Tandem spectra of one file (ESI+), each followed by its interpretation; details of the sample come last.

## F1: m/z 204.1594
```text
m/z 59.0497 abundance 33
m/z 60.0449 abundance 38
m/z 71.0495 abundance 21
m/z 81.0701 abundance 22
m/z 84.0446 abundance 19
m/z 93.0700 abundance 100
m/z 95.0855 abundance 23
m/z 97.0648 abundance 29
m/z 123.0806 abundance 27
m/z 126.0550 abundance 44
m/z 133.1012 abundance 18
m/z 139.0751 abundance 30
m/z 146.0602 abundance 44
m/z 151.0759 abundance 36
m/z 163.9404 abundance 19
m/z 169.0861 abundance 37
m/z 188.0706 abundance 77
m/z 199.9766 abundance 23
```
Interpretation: Fragment formulas: 97.0648 C6H9O+, 93.0700 C7H9+, 59.0497 C3H7O+. Ion formula C10H22NO3+; adduct and structure open. Confidence 0.93. Elutes at 1.0 min.

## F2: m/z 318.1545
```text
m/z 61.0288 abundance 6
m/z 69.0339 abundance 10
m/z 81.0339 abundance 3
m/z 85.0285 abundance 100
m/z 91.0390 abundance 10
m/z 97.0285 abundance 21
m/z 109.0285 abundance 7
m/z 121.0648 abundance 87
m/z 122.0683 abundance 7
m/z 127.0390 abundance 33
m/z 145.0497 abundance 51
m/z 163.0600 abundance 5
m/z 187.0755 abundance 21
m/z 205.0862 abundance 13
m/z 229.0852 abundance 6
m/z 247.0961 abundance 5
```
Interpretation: Assigned ions: 145.0497 C6H9O4+, 121.0648 C8H9O+, 85.0285 C4H5O2+. [M+NH4]+ of Salidroside (C14H20O7); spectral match. OCC1OC(OCCc2ccc(O)cc2)C(O)C(O)C1O Could also be 2-[4-(2-hydroxyethyl)phenoxy]-6-(hydroxymethyl)oxane-3,4,5-triol (OCCc1ccc(OC2OC(CO)C(O)C(O)C2O)cc1). Elutes at 1.0 min.

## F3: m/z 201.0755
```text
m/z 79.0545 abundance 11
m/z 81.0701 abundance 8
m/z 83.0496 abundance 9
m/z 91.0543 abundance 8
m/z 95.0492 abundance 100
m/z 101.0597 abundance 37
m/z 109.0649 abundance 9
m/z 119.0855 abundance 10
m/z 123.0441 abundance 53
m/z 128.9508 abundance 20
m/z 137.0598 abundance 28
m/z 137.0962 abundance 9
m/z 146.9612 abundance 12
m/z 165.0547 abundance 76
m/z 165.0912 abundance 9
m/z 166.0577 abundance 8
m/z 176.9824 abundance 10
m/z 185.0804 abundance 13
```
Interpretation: Fragment formulas: 165.0547 C9H9O3+, 137.0598 C8H9O2+, 123.0441 C7H7O2+, 101.0597 C5H9O2+, 95.0492 C6H7O+, 79.0545 C6H7+. Likely formula C9H12O5 ([M+H]+, ion C9H13O5+). Confidence 0.83. Elutes at 1.0 min.

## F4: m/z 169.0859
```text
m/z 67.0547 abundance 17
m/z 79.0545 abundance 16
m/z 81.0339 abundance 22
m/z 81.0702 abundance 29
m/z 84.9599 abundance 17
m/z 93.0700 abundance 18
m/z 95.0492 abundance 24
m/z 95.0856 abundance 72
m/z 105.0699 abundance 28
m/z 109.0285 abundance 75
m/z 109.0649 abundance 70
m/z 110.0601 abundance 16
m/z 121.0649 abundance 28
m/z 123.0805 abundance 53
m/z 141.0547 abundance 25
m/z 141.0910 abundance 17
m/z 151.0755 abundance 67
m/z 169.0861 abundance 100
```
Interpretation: Fragments: 109.0285 C6H5O2+, 95.0856 C7H11+. Ion formula C9H13O3+; adduct and structure open. Confidence 1.00. Elutes at 1.1 min.

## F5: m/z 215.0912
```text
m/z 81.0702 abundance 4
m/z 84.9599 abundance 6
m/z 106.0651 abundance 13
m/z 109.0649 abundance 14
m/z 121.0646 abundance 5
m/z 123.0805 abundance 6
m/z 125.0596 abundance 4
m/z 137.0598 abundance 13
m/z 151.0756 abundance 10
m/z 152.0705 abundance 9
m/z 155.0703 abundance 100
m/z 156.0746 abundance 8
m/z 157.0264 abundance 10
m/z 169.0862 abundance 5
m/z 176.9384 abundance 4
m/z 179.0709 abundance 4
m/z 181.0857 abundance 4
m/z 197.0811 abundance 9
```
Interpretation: Main product ions: 155.0703 C8H11O3+, 109.0649 C7H9O+. Likely formula C10H14O5 ([M+H]+, ion C10H15O5+). Confidence 0.95. Elutes at 1.1 min.

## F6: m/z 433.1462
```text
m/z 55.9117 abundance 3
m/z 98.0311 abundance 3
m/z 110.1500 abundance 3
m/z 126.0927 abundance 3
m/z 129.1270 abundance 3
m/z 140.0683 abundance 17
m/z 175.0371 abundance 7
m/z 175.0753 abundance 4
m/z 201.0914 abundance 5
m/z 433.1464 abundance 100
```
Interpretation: Unknown. Elutes at 1.2 min.

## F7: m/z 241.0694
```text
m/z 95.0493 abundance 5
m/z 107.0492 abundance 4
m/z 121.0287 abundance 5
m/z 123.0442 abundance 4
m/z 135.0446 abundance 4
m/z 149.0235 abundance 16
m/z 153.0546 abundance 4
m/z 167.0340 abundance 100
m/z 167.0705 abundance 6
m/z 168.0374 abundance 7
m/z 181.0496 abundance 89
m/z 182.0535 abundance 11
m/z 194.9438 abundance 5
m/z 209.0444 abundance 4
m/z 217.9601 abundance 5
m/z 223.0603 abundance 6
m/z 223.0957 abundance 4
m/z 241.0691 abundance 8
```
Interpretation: Main product ions: 181.0496 C9H9O4+, 167.0340 C8H7O4+. Level 3: related to the [M+H]+ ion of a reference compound, COCC(=O)c1c(O)cc(O)cc1O, with +C2H2O (+42.0106 Da). Ion C11H13O6+, neutral C11H12O6. Treat the relationship as a lead only. Elutes at 1.2 min.

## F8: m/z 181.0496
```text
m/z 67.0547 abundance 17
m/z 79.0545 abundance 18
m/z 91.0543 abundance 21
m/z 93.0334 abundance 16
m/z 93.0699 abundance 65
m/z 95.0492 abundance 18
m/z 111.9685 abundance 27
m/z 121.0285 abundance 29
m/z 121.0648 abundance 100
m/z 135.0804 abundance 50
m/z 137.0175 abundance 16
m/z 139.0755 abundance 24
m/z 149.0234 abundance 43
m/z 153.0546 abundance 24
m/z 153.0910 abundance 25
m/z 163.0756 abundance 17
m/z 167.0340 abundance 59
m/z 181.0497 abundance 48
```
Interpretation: Fragments: 167.0340 C8H7O4+, 93.0699 C7H9+. Ion formula C9H9O4+; adduct and structure open. Confidence 1.00. Elutes at 1.2 min.

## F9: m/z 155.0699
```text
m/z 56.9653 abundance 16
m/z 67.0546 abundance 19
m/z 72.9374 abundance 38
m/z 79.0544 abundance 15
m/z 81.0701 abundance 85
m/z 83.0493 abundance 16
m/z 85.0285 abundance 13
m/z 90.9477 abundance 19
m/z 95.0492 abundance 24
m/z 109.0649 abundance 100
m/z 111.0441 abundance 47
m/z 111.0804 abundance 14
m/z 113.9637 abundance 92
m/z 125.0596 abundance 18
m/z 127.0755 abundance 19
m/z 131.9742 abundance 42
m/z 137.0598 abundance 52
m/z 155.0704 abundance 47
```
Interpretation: Fragments: 109.0649 C7H9O+, 81.0701 C6H9+. Ion formula C8H11O3+; adduct and structure open. Confidence 0.99. Elutes at 1.2 min.

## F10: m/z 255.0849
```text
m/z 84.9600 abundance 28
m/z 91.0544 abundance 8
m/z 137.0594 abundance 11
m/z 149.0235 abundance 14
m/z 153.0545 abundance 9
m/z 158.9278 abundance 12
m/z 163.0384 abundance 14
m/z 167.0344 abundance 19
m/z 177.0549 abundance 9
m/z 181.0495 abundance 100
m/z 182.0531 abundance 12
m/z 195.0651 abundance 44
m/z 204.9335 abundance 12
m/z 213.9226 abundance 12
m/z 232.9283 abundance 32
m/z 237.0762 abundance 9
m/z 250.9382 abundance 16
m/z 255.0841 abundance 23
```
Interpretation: Main product ions: 195.0651 C10H11O4+, 181.0495 C9H9O4+, 167.0344 C8H7O4+, 163.0384 C9H7O3+, 149.0235 C8H5O3+, 137.0594 C8H9O2+. Likely formula C12H14O6 ([M+H]+, ion C12H15O6+). Confidence 0.95. Elutes at 1.2 min.

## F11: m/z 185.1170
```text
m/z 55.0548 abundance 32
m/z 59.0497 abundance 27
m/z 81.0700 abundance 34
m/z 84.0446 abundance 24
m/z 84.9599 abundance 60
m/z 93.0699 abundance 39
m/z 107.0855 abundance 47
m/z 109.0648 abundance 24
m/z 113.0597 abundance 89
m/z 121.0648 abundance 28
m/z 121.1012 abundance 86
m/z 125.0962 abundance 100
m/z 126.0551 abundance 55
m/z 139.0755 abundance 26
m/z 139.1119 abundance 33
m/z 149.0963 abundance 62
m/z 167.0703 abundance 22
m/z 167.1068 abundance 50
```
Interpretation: Fragments: 125.0962 C8H13O+, 121.1012 C9H13+, 113.0597 C6H9O2+. Ion formula C10H17O3+; adduct and structure open. Confidence 0.99. Elutes at 1.3 min.

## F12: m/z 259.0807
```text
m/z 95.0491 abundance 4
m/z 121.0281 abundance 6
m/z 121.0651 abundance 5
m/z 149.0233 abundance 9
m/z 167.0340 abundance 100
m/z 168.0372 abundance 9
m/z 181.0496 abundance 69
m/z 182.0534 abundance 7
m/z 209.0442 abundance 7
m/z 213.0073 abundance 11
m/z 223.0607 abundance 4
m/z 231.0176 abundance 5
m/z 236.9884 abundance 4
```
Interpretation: Fragment formulas: 209.0442 C10H9O5+, 181.0496 C9H9O4+, 167.0340 C8H7O4+, 149.0233 C8H5O3+, 121.0651 C8H9O+, 121.0281 C7H5O2+. Likely formula C11H14O7 ([M+H]+, ion C11H15O7+). Confidence 0.97. Elutes at 1.3 min.

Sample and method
Sample origin: Mus musculus
MS platform: Q Exactive
Preparation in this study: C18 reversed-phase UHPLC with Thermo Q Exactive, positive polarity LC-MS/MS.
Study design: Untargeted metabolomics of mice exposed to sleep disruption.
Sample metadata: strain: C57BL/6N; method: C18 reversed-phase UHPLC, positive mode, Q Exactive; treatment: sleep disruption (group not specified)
Dataset: ONR MouseStudy
Tags: Sleep disruption
